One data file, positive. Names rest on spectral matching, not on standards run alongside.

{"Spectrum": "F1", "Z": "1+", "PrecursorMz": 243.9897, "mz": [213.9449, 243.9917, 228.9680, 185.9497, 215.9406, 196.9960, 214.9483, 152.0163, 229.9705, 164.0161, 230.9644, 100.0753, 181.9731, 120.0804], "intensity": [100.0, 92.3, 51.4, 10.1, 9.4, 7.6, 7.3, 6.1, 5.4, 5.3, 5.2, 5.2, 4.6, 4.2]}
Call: Ion C9H10NOS3+, likely [M+H]+ of C9H9NOS3; structure open. Observed at 452 s.
Candidates for C9H9NOS3 [M+H]+, with the chance of each: 8% CSc1nc2ccc(O)c(SC)c2s1 (in silico); 5% CSc1cc(O)c2nc(SC)sc2c1 (in silico); 3% CSc1nc2c(SC)cc(O)cc2s1 (in silico); 84% none of these
Fragment ions: 243.9917 = C9H10NOS3+ precursor; 228.9680 = C8H7NOS3+•; 213.9449 = C7H4NOS3+ (loss of C2H6); 185.9497 = C6H4NS3+ (loss of C3H6O); 181.9731 = C7H4NOS2+ (loss of C2H6S); 164.0161 = C8H6NOS+ (loss of CH4S2); 152.0163 = C7H6NOS+ (loss of C2H4S2); 120.0804 = C8H10N+

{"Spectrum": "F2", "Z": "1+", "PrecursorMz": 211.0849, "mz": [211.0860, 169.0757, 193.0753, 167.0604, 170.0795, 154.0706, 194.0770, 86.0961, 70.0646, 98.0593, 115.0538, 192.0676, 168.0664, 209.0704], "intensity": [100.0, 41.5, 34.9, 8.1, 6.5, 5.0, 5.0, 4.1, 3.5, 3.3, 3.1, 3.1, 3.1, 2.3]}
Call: [M+H]+ of C13H10N2O. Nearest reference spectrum 1-acetyl beta carboline, CC(=O)c1nccc2c1[nH]c1ccccc12; the fit is partial, so an isomer is as likely. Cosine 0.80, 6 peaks. Observed at 452 s.
Fragment ions: 211.0860 = C13H11N2O+ precursor; 193.0753 = C13H9N2+ (loss of H2O); 169.0757 = C11H9N2+ (loss of C2H2O); 167.0604 = C11H7N2+ (loss of C2H4O)

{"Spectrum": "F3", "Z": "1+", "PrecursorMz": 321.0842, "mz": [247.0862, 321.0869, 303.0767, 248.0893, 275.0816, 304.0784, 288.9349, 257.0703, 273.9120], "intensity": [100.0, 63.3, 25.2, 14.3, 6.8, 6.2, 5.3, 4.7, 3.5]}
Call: Ion C18H13N2O4+, likely [M+H]+ of C18H12N2O4; structure open. Observed at 452 s.
Fragment ions: 321.0869 = C18H13N2O4+ precursor; 303.0767 = C18H11N2O3+ (loss of H2O); 275.0816 = C17H11N2O2+ (loss of CH2O2); 257.0703 = C17H9N2O+ (loss of CH2O2 + H2O); 247.0862 = C16H11N2O+ (loss of C2H2O3)

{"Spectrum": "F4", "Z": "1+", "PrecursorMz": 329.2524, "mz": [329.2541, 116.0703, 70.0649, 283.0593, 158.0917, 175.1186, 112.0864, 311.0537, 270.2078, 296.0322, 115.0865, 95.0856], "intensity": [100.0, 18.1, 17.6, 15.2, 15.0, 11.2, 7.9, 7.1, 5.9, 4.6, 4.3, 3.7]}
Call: Ion C16H33N4O3+, likely [M+H]+ of C16H32N4O3; structure open. Observed at 453 s.
Candidates for C16H32N4O3 [M+H]+, with the chance of each: 10% CCCCCCCCCC(=O)OC(=O)C(N)CCCN=C(N)N; 90% none of these
Fragment ions: 329.2541 = C16H33N4O3+ precursor; 175.1186 = C6H15N4O2+; 158.0917 = C6H12N3O2+; 116.0703 = C5H10NO2+; 115.0865 = C5H11N2O+; 112.0864 = C5H10N3+; 95.0856 = C7H11+; 70.0649 = C4H8N+

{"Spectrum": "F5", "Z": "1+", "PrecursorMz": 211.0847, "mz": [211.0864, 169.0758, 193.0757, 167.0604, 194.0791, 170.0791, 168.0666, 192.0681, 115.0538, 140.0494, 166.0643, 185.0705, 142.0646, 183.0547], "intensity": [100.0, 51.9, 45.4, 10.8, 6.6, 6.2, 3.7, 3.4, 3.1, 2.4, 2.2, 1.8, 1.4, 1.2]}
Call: Neutral formula C13H10N2O ([M+H]+); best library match 1-acetyl beta carboline, SMILES CC(=O)c1nccc2c1[nH]c1ccccc12. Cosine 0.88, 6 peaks. Observed at 456 s.
Fragment ions: 211.0864 = C13H11N2O+ precursor; 193.0757 = C13H9N2+ (loss of H2O); 185.0705 = C11H9N2O+ (loss of C2H2); 169.0758 = C11H9N2+ (loss of C2H2O); 167.0604 = C11H7N2+ (loss of C2H4O); 166.0643 = C12H8N+ (loss of CH3NO)

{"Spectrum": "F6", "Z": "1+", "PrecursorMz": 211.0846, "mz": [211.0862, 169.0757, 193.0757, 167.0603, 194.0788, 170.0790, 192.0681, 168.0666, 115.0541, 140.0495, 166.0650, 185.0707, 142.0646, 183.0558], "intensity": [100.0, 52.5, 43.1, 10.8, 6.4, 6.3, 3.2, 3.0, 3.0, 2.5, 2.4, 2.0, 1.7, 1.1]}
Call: Putatively 1-acetyl beta carboline (C13H10N2O, [M+H]+): c12ccnc(C(C)=O)c1[nH]c1ccccc12. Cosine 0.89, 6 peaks. Observed at 457 s.
Fragment ions: 211.0862 = C13H11N2O+ precursor; 193.0757 = C13H9N2+ (loss of H2O); 185.0707 = C11H9N2O+ (loss of C2H2); 169.0757 = C11H9N2+ (loss of C2H2O); 167.0603 = C11H7N2+ (loss of C2H4O); 166.0650 = C12H8N+ (loss of CH3NO)

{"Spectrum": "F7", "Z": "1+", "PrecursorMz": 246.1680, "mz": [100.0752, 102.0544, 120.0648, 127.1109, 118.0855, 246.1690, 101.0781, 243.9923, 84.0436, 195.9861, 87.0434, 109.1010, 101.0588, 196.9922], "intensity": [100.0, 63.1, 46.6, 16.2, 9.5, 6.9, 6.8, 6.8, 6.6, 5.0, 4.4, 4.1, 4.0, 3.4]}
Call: Ion formula C12H24NO4+; adduct and structure open. Observed at 459 s.
Fragment ions: 246.1690 = C12H24NO4+ precursor; 127.1109 = C8H15O+; 120.0648 = C4H10NO3+; 118.0855 = C5H12NO2+; 109.1010 = C8H13+; 102.0544 = C4H8NO2+; 100.0752 = C5H10NO+; 87.0434 = C4H7O2+; 84.0436 = C4H6NO+

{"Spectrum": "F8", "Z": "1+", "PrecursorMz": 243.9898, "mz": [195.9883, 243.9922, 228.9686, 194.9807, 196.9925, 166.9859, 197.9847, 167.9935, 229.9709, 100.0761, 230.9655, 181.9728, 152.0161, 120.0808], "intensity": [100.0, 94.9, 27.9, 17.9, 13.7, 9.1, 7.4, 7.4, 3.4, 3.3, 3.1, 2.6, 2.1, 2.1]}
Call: Ion C9H10NOS3+, likely [M+H]+ of C9H9NOS3; structure open. Likely class: Benzothiazoles. Observed at 471 s.
Candidates for C9H9NOS3 [M+H]+, with the chance of each: 7% CSc1c(O)cc2scnc2c1SC (in silico); 4% CSc1nc2ccc(O)c(SC)c2s1 (in silico); 89% none of these
Fragment ions: 243.9922 = C9H10NOS3+ precursor; 228.9686 = C8H7NOS3+•; 195.9883 = C8H6NOS2+ (loss of CH4S); 194.9807 = C8H5NOS2+•; 167.9935 = C7H6NS2+ (loss of C2H4OS)

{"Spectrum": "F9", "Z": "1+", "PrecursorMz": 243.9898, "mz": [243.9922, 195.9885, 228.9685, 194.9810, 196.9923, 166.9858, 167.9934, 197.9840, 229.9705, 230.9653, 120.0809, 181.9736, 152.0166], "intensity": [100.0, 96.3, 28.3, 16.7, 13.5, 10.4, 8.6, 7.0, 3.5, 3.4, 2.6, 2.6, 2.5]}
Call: Ion C9H10NOS3+, likely [M+H]+ of C9H9NOS3; structure open. Observed at 472 s.
Candidates for C9H9NOS3 [M+H]+, with the chance of each: 7% CSc1c(O)cc2scnc2c1SC (in silico); 4% CSc1nc2ccc(O)c(SC)c2s1 (in silico); 89% none of these
Fragment ions: 243.9922 = C9H10NOS3+ precursor; 228.9685 = C8H7NOS3+•; 195.9885 = C8H6NOS2+ (loss of CH4S); 194.9810 = C8H5NOS2+•; 167.9934 = C7H6NS2+ (loss of C2H4OS); 166.9858 = C7H5NS2+•

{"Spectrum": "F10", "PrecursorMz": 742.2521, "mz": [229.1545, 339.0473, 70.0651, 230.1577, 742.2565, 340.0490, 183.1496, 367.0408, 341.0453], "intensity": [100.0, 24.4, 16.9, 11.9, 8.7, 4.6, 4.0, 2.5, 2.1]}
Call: No annotation. Observed at 473 s.

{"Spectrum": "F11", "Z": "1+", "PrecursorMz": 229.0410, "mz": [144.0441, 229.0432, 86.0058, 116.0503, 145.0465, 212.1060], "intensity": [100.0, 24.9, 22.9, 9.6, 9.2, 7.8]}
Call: Ion C12H9N2OS+, likely [M+H]+ of C12H8N2OS; structure open. Likely class: Indoles and derivatives. Observed at 477 s.
Candidates for C12H8N2OS [M+H]+, with the chance of each: 30% Indothiazinone, O=C(c1nccs1)c1c[nH]c2ccccc12; 6% O=C(c1cncs1)c1c[nH]c2ccccc12 (in silico); 64% none of these
Fragment ions: 229.0432 = C12H9N2OS+ precursor; 144.0441 = C9H6NO+ (loss of C3H3NS); 86.0058 = C3H4NS+

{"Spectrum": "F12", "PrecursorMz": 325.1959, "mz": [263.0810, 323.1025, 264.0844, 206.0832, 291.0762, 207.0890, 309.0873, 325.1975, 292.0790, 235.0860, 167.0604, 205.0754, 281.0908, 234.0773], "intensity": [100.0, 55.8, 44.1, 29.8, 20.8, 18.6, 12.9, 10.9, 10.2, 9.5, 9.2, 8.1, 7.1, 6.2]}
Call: No confident match or formula. Observed at 499 s.

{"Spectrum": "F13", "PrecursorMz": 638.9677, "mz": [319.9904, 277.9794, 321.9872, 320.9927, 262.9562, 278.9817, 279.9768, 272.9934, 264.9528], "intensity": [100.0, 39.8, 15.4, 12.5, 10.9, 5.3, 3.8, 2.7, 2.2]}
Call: Not annotated. Observed at 504 s.

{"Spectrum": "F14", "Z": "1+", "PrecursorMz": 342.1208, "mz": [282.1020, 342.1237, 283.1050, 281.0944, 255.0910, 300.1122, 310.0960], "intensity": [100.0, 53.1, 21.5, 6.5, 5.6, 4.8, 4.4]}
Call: Ion C21H16N3O2+, likely [M+H]+ of C21H15N3O2; structure open. Observed at 509 s.
Candidates for C21H15N3O2 [M+H]+, with the chance of each: 45% COC(=O)c1cc2c([nH]c3ccccc32)c(-c2c[nH]c3ccccc23)n1; 17% COC(=O)c1cc2c([nH]c3ccccc32)c(-c2cc3ccccc3[nH]2)n1; 38% none of these
Fragment ions: 342.1237 = C21H16N3O2+ precursor; 310.0960 = C20H12N3O+ (loss of CH4O); 300.1122 = C19H14N3O+ (loss of C2H2O); 282.1020 = C19H12N3+ (loss of C2H4O2); 255.0910 = C18H11N2+ (loss of C3H5NO2)

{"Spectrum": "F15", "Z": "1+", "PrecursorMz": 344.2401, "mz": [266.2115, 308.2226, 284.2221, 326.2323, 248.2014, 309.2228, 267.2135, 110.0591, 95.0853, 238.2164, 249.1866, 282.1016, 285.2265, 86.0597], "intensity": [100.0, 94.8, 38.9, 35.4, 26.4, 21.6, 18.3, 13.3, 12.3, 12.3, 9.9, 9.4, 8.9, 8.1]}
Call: Ion formula C18H34NO5+; adduct and structure open. Observed at 514 s.
Fragment ions: 326.2323 = C18H32NO4+ (loss of H2O); 284.2221 = C16H30NO3+ (loss of C2H4O2); 266.2115 = C16H28NO2+ (loss of C2H6O3); 238.2164 = C15H28NO+; 110.0591 = C6H8NO+; 95.0853 = C7H11+; 86.0597 = C4H8NO+

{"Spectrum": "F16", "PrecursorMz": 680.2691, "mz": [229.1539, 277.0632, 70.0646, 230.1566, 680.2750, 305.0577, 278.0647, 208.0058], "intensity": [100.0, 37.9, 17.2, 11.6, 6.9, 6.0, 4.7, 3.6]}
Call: Unassigned. Observed at 523 s.

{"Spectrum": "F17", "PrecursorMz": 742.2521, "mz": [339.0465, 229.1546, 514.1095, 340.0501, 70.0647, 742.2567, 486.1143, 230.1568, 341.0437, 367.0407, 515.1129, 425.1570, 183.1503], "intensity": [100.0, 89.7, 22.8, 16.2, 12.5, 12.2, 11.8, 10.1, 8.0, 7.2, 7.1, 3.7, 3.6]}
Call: Not annotated. Observed at 535 s.

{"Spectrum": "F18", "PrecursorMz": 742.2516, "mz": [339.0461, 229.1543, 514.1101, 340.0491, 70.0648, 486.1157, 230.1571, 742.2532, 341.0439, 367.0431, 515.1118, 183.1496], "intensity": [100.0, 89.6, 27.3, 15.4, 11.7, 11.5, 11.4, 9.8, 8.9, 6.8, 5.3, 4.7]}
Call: Unassigned. Observed at 537 s.

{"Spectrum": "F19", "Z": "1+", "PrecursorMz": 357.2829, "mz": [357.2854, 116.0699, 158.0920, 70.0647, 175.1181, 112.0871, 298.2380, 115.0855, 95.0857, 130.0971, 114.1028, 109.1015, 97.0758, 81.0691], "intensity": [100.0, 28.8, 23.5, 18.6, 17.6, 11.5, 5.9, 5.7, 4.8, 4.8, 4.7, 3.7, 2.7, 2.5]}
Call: Putatively Arg-C12:0 (C18H36N4O3, [M+H]+): C(=O)(CCCCCCCCCCC)NC(CCCN=C(N)N)C(=O)O The spectrum does not place double bonds or branches. Observed at 539 s.
Fragment ions: 357.2854 = C18H37N4O3+ precursor; 175.1181 = C6H15N4O2+; 158.0920 = C6H12N3O2+; 130.0971 = C5H12N3O+; 116.0699 = C5H10NO2+; 115.0855 = C5H11N2O+; 114.1028 = C5H12N3+; 112.0871 = C5H10N3+; 109.1015 = C8H13+; 97.0758 = C5H9N2+; 95.0857 = C7H11+; 81.0691 = C6H9+; 70.0647 = C4H8N+

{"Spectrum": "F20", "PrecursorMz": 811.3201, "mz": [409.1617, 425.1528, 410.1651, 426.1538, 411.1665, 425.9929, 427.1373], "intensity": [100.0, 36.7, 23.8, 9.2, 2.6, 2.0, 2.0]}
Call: No annotation. Observed at 550 s.

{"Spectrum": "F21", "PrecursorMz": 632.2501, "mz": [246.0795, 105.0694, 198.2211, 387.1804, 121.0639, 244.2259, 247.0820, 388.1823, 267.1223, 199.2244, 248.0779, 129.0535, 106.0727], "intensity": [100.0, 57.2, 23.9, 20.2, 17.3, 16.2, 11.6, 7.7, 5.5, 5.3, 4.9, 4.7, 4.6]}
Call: Unknown. Observed at 553 s.

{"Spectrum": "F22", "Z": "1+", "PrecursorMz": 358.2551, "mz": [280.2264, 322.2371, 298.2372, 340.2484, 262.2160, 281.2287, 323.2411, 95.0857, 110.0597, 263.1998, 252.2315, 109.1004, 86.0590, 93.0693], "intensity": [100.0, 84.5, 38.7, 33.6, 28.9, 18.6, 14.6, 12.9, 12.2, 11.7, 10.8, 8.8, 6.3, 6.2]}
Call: Ion formula C19H36NO5+; adduct and structure open. Observed at 554 s.
Fragment ions: 340.2484 = C19H34NO4+ (loss of H2O); 322.2371 = C19H32NO3+ (loss of 2 H2O); 298.2372 = C17H32NO3+ (loss of C2H4O2); 280.2264 = C17H30NO2+ (loss of C2H6O3); 263.1998 = C17H27O2+ (loss of C2H9NO3); 262.2160 = C17H28NO+ (loss of C2H8O4); 252.2315 = C16H30NO+; 110.0597 = C6H8NO+; 109.1004 = C8H13+; 95.0857 = C7H11+; 93.0693 = C7H9+; 86.0590 = C4H8NO+

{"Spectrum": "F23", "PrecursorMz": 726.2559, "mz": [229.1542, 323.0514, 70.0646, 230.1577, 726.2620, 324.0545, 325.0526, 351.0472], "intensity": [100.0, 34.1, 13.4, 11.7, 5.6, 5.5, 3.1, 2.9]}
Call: Not annotated. Observed at 560 s.

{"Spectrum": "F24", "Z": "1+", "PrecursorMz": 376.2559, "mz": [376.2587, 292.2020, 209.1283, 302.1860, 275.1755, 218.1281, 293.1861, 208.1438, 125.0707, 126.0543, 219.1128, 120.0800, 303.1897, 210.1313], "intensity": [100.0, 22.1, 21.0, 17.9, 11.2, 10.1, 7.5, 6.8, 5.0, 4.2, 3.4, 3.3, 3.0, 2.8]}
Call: Ion formula C21H34N3O3+; adduct and structure open. Observed at 564 s.
Fragment ions: 376.2587 = C21H34N3O3+ precursor; 302.1860 = C17H24N3O2+ (loss of C4H10O); 293.1861 = C16H25N2O3+ (loss of C5H9N); 292.2020 = C16H26N3O2+ (loss of C5H8O); 275.1755 = C16H23N2O2+; 219.1128 = C12H15N2O2+; 218.1281 = C12H16N3O+; 209.1283 = C11H17N2O2+; 208.1438 = C11H18N3O+; 126.0543 = C6H8NO2+; 125.0707 = C6H9N2O+; 120.0800 = C8H10N+

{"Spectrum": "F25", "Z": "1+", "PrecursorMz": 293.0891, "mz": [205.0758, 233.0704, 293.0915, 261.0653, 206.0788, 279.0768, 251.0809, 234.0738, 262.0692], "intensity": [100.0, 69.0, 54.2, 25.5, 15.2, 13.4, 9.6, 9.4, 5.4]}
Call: Ion C17H13N2O3+, likely [M+H]+ of C17H12N2O3; structure open. Observed at 571 s.
Candidates for C17H12N2O3 [M+H]+, with the chance of each: 8% Phaitanthrin e, COC(=O)c1c2ccccc2n2c(=O)c3ccccc3[nH]c12; 7% COC(=O)c1cc(O)c2nccc3c2c1Nc1ccccc1-3 (in silico); 6% COC(=O)c1cccc2c1[nH]c1c(=O)c3ccccc3[nH]c12; 4% methyl 1-(furan-3-yl)-9H-pyrido[3,4-b]indole-3-carboxylate, COC(=O)c1cc2c([nH]c3ccccc32)c(-c2ccoc2)n1; 75% none of these
Fragment ions: 293.0915 = C17H13N2O3+ precursor; 279.0768 = C16H11N2O3+ (loss of CH2); 261.0653 = C16H9N2O2+ (loss of CH4O); 251.0809 = C15H11N2O2+ (loss of C2H2O); 233.0704 = C15H9N2O+ (loss of C2H4O2); 205.0758 = C14H9N2+ (loss of C3H4O3)

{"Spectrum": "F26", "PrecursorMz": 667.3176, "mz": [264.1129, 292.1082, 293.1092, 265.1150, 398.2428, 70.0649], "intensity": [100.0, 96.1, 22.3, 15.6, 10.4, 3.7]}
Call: No confident match or formula. Observed at 576 s.

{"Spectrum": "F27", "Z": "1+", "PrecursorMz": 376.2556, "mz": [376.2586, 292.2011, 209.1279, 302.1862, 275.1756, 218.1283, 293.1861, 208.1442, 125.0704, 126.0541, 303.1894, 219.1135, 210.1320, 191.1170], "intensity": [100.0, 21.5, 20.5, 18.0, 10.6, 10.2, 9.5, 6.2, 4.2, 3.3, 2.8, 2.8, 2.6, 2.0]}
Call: Ion formula C21H34N3O3+; adduct and structure open. Likely class: Benzene and substituted derivatives. Observed at 577 s.
Fragment ions: 376.2586 = C21H34N3O3+ precursor; 302.1862 = C17H24N3O2+ (loss of C4H10O); 293.1861 = C16H25N2O3+ (loss of C5H9N); 292.2011 = C16H26N3O2+ (loss of C5H8O); 275.1756 = C16H23N2O2+; 218.1283 = C12H16N3O+; 209.1279 = C11H17N2O2+; 208.1442 = C11H18N3O+; 191.1170 = C11H15N2O+; 126.0541 = C6H8NO2+; 125.0704 = C6H9N2O+

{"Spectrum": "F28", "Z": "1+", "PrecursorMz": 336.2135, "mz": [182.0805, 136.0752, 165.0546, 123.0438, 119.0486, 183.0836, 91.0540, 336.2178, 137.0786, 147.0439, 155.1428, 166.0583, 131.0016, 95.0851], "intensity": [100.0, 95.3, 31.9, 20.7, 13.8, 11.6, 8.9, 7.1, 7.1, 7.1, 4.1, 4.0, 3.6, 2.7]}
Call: Ion formula C19H30NO4+; adduct and structure open. Likely class: Carboxylic acids and derivatives. Observed at 581 s.
Fragment ions: 336.2178 = C19H30NO4+ precursor; 182.0805 = C9H12NO3+; 165.0546 = C9H9O3+; 155.1428 = C10H19O+; 147.0439 = C9H7O2+; 136.0752 = C8H10NO+; 123.0438 = C7H7O2+; 119.0486 = C8H7O+; 91.0540 = C7H7+

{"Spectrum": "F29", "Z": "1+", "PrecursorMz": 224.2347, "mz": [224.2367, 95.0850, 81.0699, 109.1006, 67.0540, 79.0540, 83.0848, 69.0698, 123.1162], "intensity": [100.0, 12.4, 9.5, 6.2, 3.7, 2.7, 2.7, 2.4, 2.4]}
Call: Ion formula C15H30N+; adduct and structure open. Observed at 581 s.
Fragment ions: 224.2367 = C15H30N+ precursor; 123.1162 = C9H15+; 109.1006 = C8H13+; 95.0850 = C7H11+; 83.0848 = C6H11+; 81.0699 = C6H9+; 79.0540 = C6H7+; 69.0698 = C5H9+; 67.0540 = C5H7+

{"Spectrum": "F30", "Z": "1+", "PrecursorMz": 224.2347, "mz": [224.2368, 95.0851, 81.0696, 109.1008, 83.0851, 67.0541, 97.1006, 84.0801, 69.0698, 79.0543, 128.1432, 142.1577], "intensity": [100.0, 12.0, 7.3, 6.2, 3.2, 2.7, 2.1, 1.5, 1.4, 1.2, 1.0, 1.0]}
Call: Ion formula C15H30N+; adduct and structure open. Observed at 582 s.
Fragment ions: 224.2368 = C15H30N+ precursor; 128.1432 = C8H18N+ (loss of C7H12); 109.1008 = C8H13+; 97.1006 = C7H13+; 95.0851 = C7H11+; 84.0801 = C5H10N+; 83.0851 = C6H11+; 81.0696 = C6H9+; 79.0543 = C6H7+; 69.0698 = C5H9+; 67.0541 = C5H7+

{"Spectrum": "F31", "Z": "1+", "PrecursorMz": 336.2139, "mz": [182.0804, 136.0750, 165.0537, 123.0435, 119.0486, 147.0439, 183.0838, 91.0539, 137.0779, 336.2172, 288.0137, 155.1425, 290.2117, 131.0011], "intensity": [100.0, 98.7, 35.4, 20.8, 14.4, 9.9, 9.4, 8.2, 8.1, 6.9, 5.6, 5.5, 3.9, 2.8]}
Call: C10:0 N-Acyl Tyrosine, C19H29NO4, [M+H]+, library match (level 2). SMILES CCCCCCCCCC(=O)NC(Cc1ccc(O)cc1)C(=O)O. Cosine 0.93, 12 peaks. Observed at 583 s.
Fragment ions: 336.2172 = C19H30NO4+ precursor; 290.2117 = C18H28NO2+ (loss of CH2O2); 182.0804 = C9H12NO3+; 165.0537 = C9H9O3+; 155.1425 = C10H19O+; 147.0439 = C9H7O2+; 136.0750 = C8H10NO+ tyrosine immonium; 123.0435 = C7H7O2+; 119.0486 = C8H7O+; 91.0539 = C7H7+ benzyl/tropylium

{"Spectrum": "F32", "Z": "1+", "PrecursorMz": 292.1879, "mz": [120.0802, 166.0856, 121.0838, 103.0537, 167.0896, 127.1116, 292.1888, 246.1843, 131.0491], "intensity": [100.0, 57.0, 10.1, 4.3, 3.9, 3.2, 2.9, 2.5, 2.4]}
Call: [M+H]+ of Phe-C8:0 (C17H25NO3); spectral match. CCCCCCCC(=O)NC(Cc1ccccc1)C(=O)O. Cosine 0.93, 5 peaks. Observed at 586 s.
Fragment ions: 292.1888 = C17H26NO3+ precursor; 246.1843 = C16H24NO+ (loss of CH2O2); 166.0856 = C9H12NO2+; 131.0491 = C9H7O+; 127.1116 = C8H15O+; 120.0802 = C8H10N+ phenylalanine immonium; 103.0537 = C8H7+

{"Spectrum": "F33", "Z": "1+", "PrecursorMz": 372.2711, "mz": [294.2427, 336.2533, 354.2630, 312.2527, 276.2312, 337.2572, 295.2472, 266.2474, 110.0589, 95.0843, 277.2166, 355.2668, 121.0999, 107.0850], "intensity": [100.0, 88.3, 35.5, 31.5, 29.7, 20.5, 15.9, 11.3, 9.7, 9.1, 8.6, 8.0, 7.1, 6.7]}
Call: Ion C20H38NO5+, likely [M+H]+ of C20H37NO5; structure open. Observed at 593 s.
Fragment ions: 354.2630 = C20H36NO4+ (loss of H2O); 336.2533 = C20H34NO3+ (loss of 2 H2O); 312.2527 = C18H34NO3+ (loss of C2H4O2); 294.2427 = C18H32NO2+ (loss of C2H6O3); 276.2312 = C18H30NO+ (loss of C2H8O4); 266.2474 = C17H32NO+; 121.0999 = C9H13+; 110.0589 = C6H8NO+; 107.0850 = C8H11+

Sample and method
Organism: Burkholderia
Instrument: impact
Run details: strain: Burkholderia cenocepacia J2315 hmgA variant; genotype: hmgA variant; extract: ethyl acetate; medium: LB; time: 48 h
Title: Burkholderia trimethoprim LB
